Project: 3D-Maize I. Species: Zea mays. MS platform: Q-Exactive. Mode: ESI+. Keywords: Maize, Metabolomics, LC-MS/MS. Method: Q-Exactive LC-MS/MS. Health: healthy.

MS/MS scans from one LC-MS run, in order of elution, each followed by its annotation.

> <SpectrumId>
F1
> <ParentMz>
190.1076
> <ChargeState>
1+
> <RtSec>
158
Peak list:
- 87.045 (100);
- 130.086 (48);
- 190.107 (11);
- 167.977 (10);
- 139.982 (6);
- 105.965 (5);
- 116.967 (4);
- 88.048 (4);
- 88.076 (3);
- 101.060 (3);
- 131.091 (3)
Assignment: The ion is C8H16NO4+. Class: Carboxylic acids and derivatives.
Peaks:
  190.107 precursor
  130.086 C6H12NO2+ (loss of C2H4O2)
  87.045 C4H7O2+

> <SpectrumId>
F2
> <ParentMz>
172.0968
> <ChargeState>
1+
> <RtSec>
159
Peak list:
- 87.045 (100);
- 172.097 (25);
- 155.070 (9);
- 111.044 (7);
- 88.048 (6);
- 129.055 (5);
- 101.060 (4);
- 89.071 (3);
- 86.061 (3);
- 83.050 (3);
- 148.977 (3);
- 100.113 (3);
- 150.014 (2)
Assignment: The ion is C8H14NO3+.
Peaks:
  172.097 precursor
  155.070 C8H11O3+ (loss of NH3)
  129.055 C6H9O3+ (loss of C2H5N)
  111.044 C6H7O2+ (loss of C2H7NO)
  101.060 C5H9O2+ (loss of C3H5NO)
  87.045 C4H7O2+ (loss of C4H7NO)

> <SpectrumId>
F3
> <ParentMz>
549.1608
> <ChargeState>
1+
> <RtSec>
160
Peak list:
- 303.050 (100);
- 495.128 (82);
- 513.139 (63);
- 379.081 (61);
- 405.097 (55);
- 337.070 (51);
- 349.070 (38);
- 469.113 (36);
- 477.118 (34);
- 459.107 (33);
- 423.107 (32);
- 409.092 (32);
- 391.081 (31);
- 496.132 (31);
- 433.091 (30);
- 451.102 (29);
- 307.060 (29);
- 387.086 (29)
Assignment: C26H29O13+; most likely C26H28O13 as [M+H]+. No structure assigned. Class: Flavonoids.
Structure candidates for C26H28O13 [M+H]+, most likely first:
  0.06 CC1OC(c2c(O)c(C3OCC(O)C(O)C3O)c3oc(-c4ccc(O)cc4)cc(=O)c3c2O)C(O)C(O)C1O (in silico)
  0.04 CC1OC(c2c(O)c(C3OCC(O)C(O)C3O)c(O)c3c(=O)cc(-c4ccc(O)cc4)oc23)C(O)C(O)C1O (in silico)
  0.90 none of these
Peaks:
  513.139 C26H25O11+ (loss of 2 H2O)
  495.128 C26H23O10+ (loss of 3 H2O)
  477.118 C26H21O9+ (loss of H8O4)
  469.113 C24H21O10+ (loss of C2H8O3)
  459.107 C26H19O8+ (loss of H10O5)
  451.102 C24H19O9+ (loss of C2H10O4)
  433.091 C24H17O8+
  423.107 C23H19O8+
  405.097 C23H17O7+
  387.086 C23H15O6+
  337.070 C19H13O6+
  307.060 C18H11O5+
  303.050 C15H11O7+

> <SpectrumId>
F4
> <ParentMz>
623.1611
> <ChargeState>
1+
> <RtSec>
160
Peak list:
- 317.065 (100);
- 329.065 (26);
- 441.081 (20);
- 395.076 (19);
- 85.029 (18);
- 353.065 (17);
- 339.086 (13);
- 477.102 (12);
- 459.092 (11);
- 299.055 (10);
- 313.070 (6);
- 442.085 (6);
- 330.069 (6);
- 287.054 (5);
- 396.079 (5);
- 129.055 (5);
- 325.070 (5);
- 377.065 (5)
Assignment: C28H31O16+; most likely C28H30O16 as [M+H]+. No structure assigned.
Peaks:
  477.102 C22H21O12+
  459.092 C22H19O11+
  441.081 C22H17O10+
  395.076 C21H15O8+
  353.065 C19H13O7+
  339.086 C19H15O6+
  329.065 C17H13O7+
  317.065 C16H13O7+
  313.070 C17H13O6+
  299.055 C16H11O6+
  129.055 C6H9O3+
  85.029 C4H5O2+

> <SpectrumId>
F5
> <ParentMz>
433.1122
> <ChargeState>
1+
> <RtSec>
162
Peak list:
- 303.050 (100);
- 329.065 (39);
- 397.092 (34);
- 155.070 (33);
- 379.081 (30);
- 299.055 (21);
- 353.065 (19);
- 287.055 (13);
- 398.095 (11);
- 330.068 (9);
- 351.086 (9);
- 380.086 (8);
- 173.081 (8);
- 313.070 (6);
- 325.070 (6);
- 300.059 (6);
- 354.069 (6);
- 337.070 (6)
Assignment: The ion is C21H21O10+. Class: Flavonoids.
Peaks:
  397.092 C21H17O8+ (loss of 2 H2O)
  379.081 C21H15O7+ (loss of 3 H2O)
  353.065 C19H13O7+ (loss of C2H8O3)
  351.086 C20H15O6+ (loss of CH6O4)
  337.070 C19H13O6+ (loss of C2H8O4)
  329.065 C17H13O7+
  303.050 C15H11O7+
  299.055 C16H11O6+
  287.055 C15H11O6+
  173.081 C8H13O4+
  155.070 C8H11O3+
